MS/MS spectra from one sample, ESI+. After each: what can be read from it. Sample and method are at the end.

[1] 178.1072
strong (>30%): 60.0451 [C2H6NO+] 84.0450 [C4H6NO+] 104.0710 [C4H10NO2+] 146.0812 [C6H12NO3+] 178.1073 [precursor]
medium (5-30%): 72.0450 [C3H6NO+] 74.0607 [C3H8NO+] 83.0497 [C5H7O+] 85.0290 [C4H5O2+] 86.0606 [C4H8NO+] 98.0605 [C5H8NO+] 100.0761 [C5H10NO+] 102.0554 [C4H8NO2+] 110.0604 [C6H8NO+] 128.0707 [C6H10NO2+] 160.0968 [C7H14NO3+]
weak (<5%): 56.0503 70.0294 70.0658 82.0657 87.0447 88.0399 [C3H6NO2+] 99.0444 101.0602 111.0444 118.0502 118.0865 [C5H12NO2+] 142.0861
Ion C7H16NO4+, likely [M+H]+ of C7H15NO4; structure open. Likely class: Organooxygen compounds. (p = 0.91). Observed at 0.7 min.

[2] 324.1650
strong (>30%): 74.0607 [C3H8NO+] 118.0864 [C5H12NO2+] 146.0811 [C6H12NO3+] 160.0968 [C7H14NO3+] 292.1388 [C12H22NO7+] 306.1544 [C13H24NO7+] 324.1651 [precursor]
medium (5-30%): 60.0451 [C2H6NO+] 72.0451 [C3H6NO+] 83.0496 [C5H7O+] 84.0449 [C4H6NO+] 84.0813 [C5H10N+] 85.0289 [C4H5O2+] 87.0446 [C4H7O2+] 88.0762 [C4H10NO+] 98.0605 [C5H8NO+] 100.0761 [C5H10NO+] 104.0710 [C4H10NO2+] 110.0603 [C6H8NO+] 116.0708 [C5H10NO2+] 128.0706 [C6H10NO2+] 130.0863 [C6H12NO2+] 142.0862 [C7H12NO2+] 144.1018 [C7H14NO2+] 178.1072 [C7H16NO4+] 219.1784 274.1284 [C12H20NO6+] 288.1442 [C13H22NO6+]
Composition C13H26NO8+; not identified further. (p = 0.98). Observed at 0.7 min.

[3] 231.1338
strong (>30%): 58.0659 [C3H8N+] 72.0814 [C4H10N+] 146.0812 [C6H12NO3+] 231.1337 [precursor]
medium (5-30%): 70.0658 [C4H8N+] 87.0446 [C4H7O2+] 115.0392 [C5H7O3+] 151.0755 [C9H11O2+] 213.1233 [C10H17N2O3+]
weak (<5%): 83.0498 84.0450 85.0290 86.0607 [C4H8NO+] 88.0762 105.0703 110.0604 111.0443 123.0806 [C8H11O+] 128.0706 141.0005 158.0270 160.0606 174.0763 195.1128 202.0862 213.1598 214.0900 220.1785
Composition C10H19N2O4+; not identified further. (p = 0.99). Observed at 0.7 min.

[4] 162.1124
strong (>30%): 102.0553 [C4H8NO2+] 130.0863 [C6H12NO2+] 162.1124 [precursor]
medium (5-30%): 56.0502 [C3H6N+] 60.0451 [C2H6NO+] 70.0658 [C4H8N+] 72.0450 [C3H6NO+] 74.0607 [C3H8NO+] 84.0449 [C4H6NO+] 84.0813 [C5H10N+] 84.9602 85.0653 [C5H9O+] 88.0398 [C3H6NO2+] 88.0762 [C4H10NO+] 99.0808 [C6H11O+] 102.0917 [C5H12NO+] 102.9707 106.0866 [C4H12NO2+] 112.0760 [C6H10NO+] 113.0600 [C6H9O2+] 144.0656 144.1019 [C7H14NO2+]
weak (<5%): 68.0502 100.0478 116.0709 [C5H10NO2+] 120.9809 127.0754 143.9968
Composition C7H16NO3+; not identified further. (p = 1.00). Observed at 0.8 min.

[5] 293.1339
strong (>30%): 239.1025 [C11H15N2O4+] 293.1346 [precursor]
medium (5-30%): 88.0762 [C4H10NO+] 125.0711 [C6H9N2O+] 134.0601 [C8H8NO+] 152.0705 [C8H10NO2+] 153.0656 [C7H9N2O2+] 177.1023 [C10H13N2O+] 179.0812 [C9H11N2O2+] 180.0656 [C9H10NO3+] 195.0765 [C9H11N2O3+] 198.0764 [C9H12NO4+] 221.0920 [C11H13N2O3+] 257.1130 [C11H17N2O5+] 261.1444 275.1231
weak (<5%): 110.0605 [C6H8NO+] 118.0654 [C8H8N+] 135.0443 [C8H7O2+] 135.0917 [C8H11N2+] 136.0760 [C8H10NO+] 151.0867 [C8H11N2O+] 162.0552 [C9H8NO2+] 181.0498 [C9H9O4+] 216.0869 [C9H14NO5+] 220.9008 220.9175 276.1078 [C11H18NO7+]
Ion C11H21N2O7+, likely [M+H]+ of C11H20N2O7; structure open. (p = 0.97). Observed at 0.8 min.

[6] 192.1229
strong (>30%): 74.0607 [C3H8NO+] 118.0864 [C5H12NO2+]
medium (5-30%): 98.0604 [C5H8NO+] 116.0708 [C5H10NO2+] 128.0235 160.0967 [C7H14NO3+] 174.1124 [C8H16NO3+] 192.1232 [precursor]
weak (<5%): 59.0373 60.0451 71.0497 73.0290 84.0449 [C4H6NO+] 85.0289 86.0606 [C4H8NO+] 88.0398 88.0762 99.0444 [C5H7O2+] 100.0762 101.0600 [C5H9O2+] 102.0553 104.0711 110.0127 112.0760 119.0179 128.0708 137.0281 142.0864 [C7H12NO2+]
Composition C8H18NO4+; not identified further. (p = 1.00). Observed at 0.9 min.

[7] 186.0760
strong (>30%): 126.0551 [C6H8NO2+] 138.0549 [C7H8NO2+] 144.0655 [C6H10NO3+] 186.0760 [precursor]
medium (5-30%): 60.0451 [C2H6NO+] 96.0448 [C5H6NO+] 97.0289 [C5H5O2+] 98.0605 [C5H8NO+] 127.0391 [C6H7O3+] 168.0655 [C8H10NO3+]
weak (<5%): 70.0658 80.0500 81.0340 84.0450 [C4H6NO+] 84.9603 99.0445 106.0655 108.0446 109.0287 [C6H5O2+] 114.0553 124.0396 144.9580 145.0076 155.1178 162.9683 162.9895 163.0180 168.1019
Composition C8H12NO4+; not identified further. (p = 1.00). Observed at 0.9 min.

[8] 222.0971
strong (>30%): 126.0551 [C6H8NO2+] 138.0550 [C7H8NO2+] 144.0655 [C6H10NO3+] 168.0655 [C8H10NO3+] 186.0762 [C8H12NO4+] 204.0868 [C8H14NO5+]
medium (5-30%): 60.0451 [C2H6NO+] 73.0291 [C3H5O2+] 84.0450 [C4H6NO+] 88.0762 [C4H10NO+] 96.0449 [C5H6NO+] 97.0288 [C5H5O2+] 98.0605 [C5H8NO+] 132.0656 [C5H10NO3+] 132.1019 [C6H14NO2+] 190.0969 190.1073 204.1017 204.1383 216.1315 216.1449 222.0973 [precursor]
weak (<5%): 72.0450 [C3H6NO+] 74.0606 [C3H8NO+] 122.0546 140.0705 [C7H10NO2+] 157.9661 162.0760 [C6H12NO4+]
Ion C8H16NO6+, likely [M+H]+ of C8H15NO6; structure open. (p = 0.97). Observed at 0.9 min.

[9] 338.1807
strong (>30%): 160.0968 [C7H14NO3+] 306.1545 [C13H24NO7+] 338.1801 [precursor]
medium (5-30%): 74.0607 [C3H8NO+] 83.0497 [C5H7O+] 84.0449 [C4H6NO+] 87.0446 [C4H7O2+] 88.0763 [C4H10NO+] 98.0604 [C5H8NO+] 110.0603 [C6H8NO+] 118.0865 [C5H12NO2+] 128.0708 [C6H10NO2+] 130.0863 [C6H12NO2+] 142.0863 [C7H12NO2+] 146.0812 [C6H12NO3+] 174.1124 [C8H16NO3+] 288.1445 [C13H22NO6+]
weak (<5%): 70.0294 70.0658 72.0450 [C3H6NO+] 82.0657 85.0291 86.0606 [C4H8NO+] 100.0761 [C5H10NO+] 102.0553 [C4H8NO2+] 112.0760 116.0710 [C5H10NO2+] 144.1019 [C7H14NO2+]
Composition C14H28NO8+; not identified further. (p = 1.00). Observed at 0.9 min.

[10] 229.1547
strong (>30%): 86.0970 [C5H12N+] 116.0709 [C5H10NO2+] 130.0863 [C6H12NO2+] 229.1528 [precursor]
medium (5-30%): 57.0706 [C4H9+] 70.0658 [C4H8N+] 72.0815 [C4H10N+] 95.0860 [C7H11+] 97.0288 [C5H5O2+] 98.0604 [C5H8NO+] 110.0603 [C6H8NO+] 111.0443 [C6H7O2+] 133.1013 [C10H13+] 165.0457 169.0972 [C8H13N2O2+] 174.0511 211.1077 215.1277 220.8995 220.9157
weak (<5%): 69.0341 [C4H5O+] 69.0705 [C5H9+] 79.0218 115.0391 [C5H7O3+] 121.1012 126.0552 [C6H8NO2+] 170.0810 [C8H12NO3+] 179.1067
Ion C11H21N2O3+, likely [M+H]+ of C11H20N2O3; structure open. Likely class: Carboxylic acids and derivatives. (p = 0.99). Observed at 0.9 min.
Structure candidates for C11H20N2O3 [M+H]+, most likely first: Leucylproline, CC(C)CC(N)C(=O)N1CCCC1C(=O)O (0.15) | H-Ile-Pro-OH, CCC(C)C(N)C(=O)N1CCCC1C(=O)O (0.04) | other (0.81)

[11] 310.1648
strong (>30%): 310.1652 [precursor]
medium (5-30%): 88.0399 [C3H6NO2+] 165.0912 [C10H13O2+] 231.9948 250.0053 250.1435 [C14H20NO3+] 252.1230 [C13H18NO4+]
weak (<5%): 99.0445 [C5H7O2+] 132.0807 [C9H10N+] 149.0963 [C10H13O+] 160.0756 [C10H10NO+] 176.1071 [C11H14NO+] 190.1227 [C12H16NO+] 191.1069 [C12H15O2+] 192.1019 [C11H14NO2+] 200.0918 [C9H14NO4+] 208.1332 [C12H18NO2+] 220.0963 [C12H14NO3+] 223.1328 [C13H19O3+] 232.1340 [C14H18NO2+] 236.1642 [C14H22NO2+] 255.0109 268.1544 [C14H22NO4+] 273.0233 278.1240 292.1540 292.1906 301.6848
The ion is best explained as C16H24NO5+. Observed at 1.0 min.

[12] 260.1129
strong (>30%): 260.1129 [precursor]
medium (5-30%): 152.0706 [C8H10NO2+] 154.0862 [C8H12NO2+] 160.0968 [C7H14NO3+] 182.0812 [C9H12NO3+] 214.1073 [C10H16NO4+] 224.0916 [C11H14NO4+]
weak (<5%): 90.0554 [C3H8NO2+] 94.0657 [C6H8N+] 100.0763 [C5H10NO+] 122.0602 [C7H8NO+] 124.0760 [C7H10NO+] 125.0598 [C7H9O2+] 130.0863 [C6H12NO2+] 136.0757 [C8H10NO+] 150.0553 [C8H8NO2+] 164.0708 [C9H10NO2+] 168.0658 [C8H10NO3+] 180.0656 [C9H10NO3+] 183.0896 184.0968 [C9H14NO3+] 186.0760 [C8H12NO4+] 196.0968 [C10H14NO3+] 200.0918 [C9H14NO4+] 210.0760 [C10H12NO4+] 212.0918 [C10H14NO4+] 242.1025 [C11H16NO5+] 245.0898
Ion C11H18NO6+, likely [M+H]+ of C11H17NO6; structure open. Likely class: Carboxylic acids and derivatives. (p = 0.97). Observed at 1.0 min.

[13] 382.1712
strong (>30%): 126.0551 [C6H8NO2+] 138.0549 [C7H8NO2+] 144.0655 [C6H10NO3+] 168.0656 [C8H10NO3+] 186.0761 [C8H12NO4+] 204.0866 [C8H14NO5+]
medium (5-30%): 60.0450 [C2H6NO+] 84.0450 [C4H6NO+] 84.9602 85.0288 [C4H5O2+] 96.0448 [C5H6NO+] 97.0289 [C5H5O2+] 98.0603 [C5H8NO+] 111.0444 [C6H7O2+] 187.0215 218.1020 [C9H16NO5+] 220.9042 220.9230 220.9372 220.9481 316.0530
weak (<5%): 83.0495 [C5H7O+] 99.0447 [C5H7O2+] 129.0550 [C6H9O3+] 170.0811 [C8H12NO3+] 188.0914 [C8H14NO4+] 220.9583 270.0973 [C12H16NO6+]
Ion C15H28NO10+, likely [M+H]+ of C15H27NO10; structure open. Likely class: Organooxygen compounds. (p = 0.97). Observed at 1.0 min.

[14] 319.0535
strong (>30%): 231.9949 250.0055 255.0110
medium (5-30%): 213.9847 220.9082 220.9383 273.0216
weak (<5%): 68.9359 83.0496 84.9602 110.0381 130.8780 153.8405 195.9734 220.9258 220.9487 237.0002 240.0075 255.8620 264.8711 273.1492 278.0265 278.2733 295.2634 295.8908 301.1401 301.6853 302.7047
Unknown. Observed at 1.0 min.

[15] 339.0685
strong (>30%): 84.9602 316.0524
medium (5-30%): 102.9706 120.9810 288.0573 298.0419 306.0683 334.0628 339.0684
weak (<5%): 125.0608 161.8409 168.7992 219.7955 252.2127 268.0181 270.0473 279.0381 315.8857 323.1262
Unknown. Observed at 1.0 min.

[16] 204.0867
strong (>30%): 126.0551 [C6H8NO2+] 138.0549 [C7H8NO2+] 144.0655 [C6H10NO3+]
medium (5-30%): 60.0451 [C2H6NO+] 84.0450 [C4H6NO+] 96.0448 [C5H6NO+] 97.0289 [C5H5O2+] 98.0605 [C5H8NO+] 120.0810 127.0391 [C6H7O3+] 168.0655 [C8H10NO3+] 186.0761 [C8H12NO4+] 204.0867 [precursor]
weak (<5%): 69.0342 80.0501 81.0341 84.9602 86.0970 99.0445 108.0447 109.0287 [C6H5O2+] 114.0554 144.1019 144.9584 162.0760 162.9682 172.0969 180.9842
Composition C8H14NO5+; not identified further. Likely class: Organooxygen compounds. May be an in-source fragment. (p = 1.00). Observed at 1.2 min.

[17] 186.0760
strong (>30%): 126.0550 [C6H8NO2+] 138.0549 [C7H8NO2+] 144.0655 [C6H10NO3+] 186.0759 [precursor]
medium (5-30%): 60.0451 [C2H6NO+] 84.0449 [C4H6NO+] 84.9602 96.0448 [C5H6NO+] 97.0289 [C5H5O2+] 98.0604 [C5H8NO+] 106.0655 [C7H8N+] 127.0391 [C6H7O3+] 128.9507 144.9581 146.9613 162.9681 167.9742 168.0655 [C8H10NO3+] 168.1017
weak (<5%): 102.9705 108.0446 109.0285 [C6H5O2+] 114.0551 117.9799 140.0705 [C7H10NO2+] 163.0180 163.0484 168.0475
Composition C8H12NO4+; not identified further. May be an in-source fragment. (p = 1.00) Possibly an in-source product of scan 16. Observed at 1.2 min.

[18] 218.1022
strong (>30%): 96.0449 [C5H6NO+] 126.0551 [C6H8NO2+] 138.0549 [C7H8NO2+]
medium (5-30%): 69.0341 [C4H5O+] 83.0497 [C5H7O+] 84.0450 [C4H6NO+] 85.0288 [C4H5O2+] 86.0606 [C4H8NO+] 97.0288 [C5H5O2+] 98.0605 [C5H8NO+] 104.0711 [C4H10NO2+] 111.0445 [C6H7O2+] 114.0552 [C5H8NO2+] 115.0392 [C5H7O3+] 120.0812 [C8H10N+] 140.0706 [C7H10NO2+] 141.0544 [C7H9O3+] 144.0655 [C6H10NO3+] 144.9584 146.9611 158.0813 [C7H12NO3+] 162.9688 168.0657 [C8H10NO3+] 182.0811 [C9H12NO3+] 186.0760 [C8H12NO4+] 195.0245 200.0917 [C9H14NO4+] 218.1027 [precursor]
Composition C9H16NO5+; not identified further. May be an in-source fragment. (p = 1.00). Observed at 1.3 min.

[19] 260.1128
strong (>30%): 260.1131 [precursor]
medium (5-30%): 152.0706 [C8H10NO2+] 154.0866 [C8H12NO2+] 160.0970 [C7H14NO3+] 182.0812 [C9H12NO3+] 200.0914 [C9H14NO4+] 214.1075 [C10H16NO4+] 224.0923 [C11H14NO4+]
weak (<5%): 84.0813 [C5H10N+] 86.0969 [C5H12N+] 100.0760 [C5H10NO+] 122.0602 [C7H8NO+] 125.0597 [C7H9O2+] 126.0552 [C6H8NO2+] 129.1023 136.0759 [C8H10NO+] 143.1180 164.0705 [C9H10NO2+] 180.0654 [C9H10NO3+] 186.0762 [C8H12NO4+] 198.9687 210.0762 [C10H12NO4+] 212.0916 [C10H14NO4+] 213.9921 215.9721 228.0864 [C10H14NO5+] 242.1024 [C11H16NO5+] 242.1390
Ion C11H18NO6+, likely [M+H]+ of C11H17NO6; structure open. Likely class: Carboxylic acids and derivatives. (p = 0.92). Observed at 1.3 min.

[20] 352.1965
strong (>30%): 74.0607 [C3H8NO+] 112.0760 [C6H10NO+] 118.0865 [C5H12NO2+] 174.1126 [C8H16NO3+] 216.1376 352.1966 [precursor]
medium (5-30%): 84.0814 [C5H10N+] 85.0291 [C4H5O2+] 88.0763 [C4H10NO+] 98.0605 [C5H8NO+] 102.0554 [C4H8NO2+] 114.0916 [C6H12NO+] 128.1073 [C7H14NO+] 132.1020 [C6H14NO2+] 142.0864 [C7H12NO2+] 156.1019 [C8H14NO2+] 160.0968 [C7H14NO3+] 320.1703 [C14H26NO7+]
weak (<5%): 59.0373 72.0816 86.0607 [C4H8NO+] 100.0761 [C5H10NO+] 101.0602 116.0710 125.0057 126.0553 130.0866 [C6H12NO2+] 179.0342
Ion C15H30NO8+, likely [M+H]+ of C15H29NO8; structure open. (p = 0.95). Observed at 1.3 min.

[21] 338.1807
strong (>30%): 130.0863 [C6H12NO2+] 146.0811 [C6H12NO3+] 160.0970 [C7H14NO3+] 306.1544 338.1805 [precursor]
medium (5-30%): 72.0452 [C3H6NO+] 74.0607 [C3H8NO+] 84.0452 [C4H6NO+] 85.0293 [C4H5O2+] 86.0973 [C5H12N+] 87.0446 [C4H7O2+] 88.0764 [C4H10NO+] 98.0603 [C5H8NO+] 100.0762 [C5H10NO+] 114.0919 [C6H12NO+] 118.0866 [C5H12NO2+] 128.0707 [C6H10NO2+] 142.0866 [C7H12NO2+] 172.0975 [C8H14NO3+] 204.1236 [C9H18NO4+] 220.8980 220.9169 220.9326 220.9433 220.9535 274.1289 [C12H20NO6+] 288.1442 [C13H22NO6+]
weak (<5%): 82.0659 [C5H8N+]
Ion C14H28NO8+, likely [M+H]+ of C14H27NO8; structure open. Likely class: Organooxygen compounds. (p = 0.95). Observed at 1.3 min.

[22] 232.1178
strong (>30%): 98.0605 [C5H8NO+] 111.0444 [C6H7O2+] 140.0706 [C7H10NO2+] 141.0546 [C7H9O3+] 172.0968 [C8H14NO3+] 232.1181 [precursor]
medium (5-30%): 60.0451 [C2H6NO+] 95.0496 [C6H7O+] 112.0761 [C6H10NO+] 113.0600 [C6H9O2+] 123.0443 [C7H7O2+] 126.0551 [C6H8NO2+] 154.0862 [C8H12NO2+] 155.0703 [C8H11O3+] 158.0812 [C7H12NO3+] 182.0812 [C9H12NO3+] 200.0917 [C9H14NO4+] 214.1072 [C10H16NO4+]
weak (<5%): 70.0658 [C4H8N+] 83.0498 84.0449 [C4H6NO+] 85.0653 [C5H9O+] 110.0604 122.0602 [C7H8NO+] 128.0708 [C6H10NO2+] 137.0597 164.0705 [C9H10NO2+] 173.0809 [C8H13O4+]
Composition C10H18NO5+; not identified further. (p = 1.00). Observed at 1.4 min.

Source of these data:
Study organism: Synechococcus and Environmental
MS platform: Q-Exactive HF
Preparation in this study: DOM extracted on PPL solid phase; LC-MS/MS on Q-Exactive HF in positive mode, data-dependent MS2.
Method: Q-Exactive HF, positive mode, MS2
Project: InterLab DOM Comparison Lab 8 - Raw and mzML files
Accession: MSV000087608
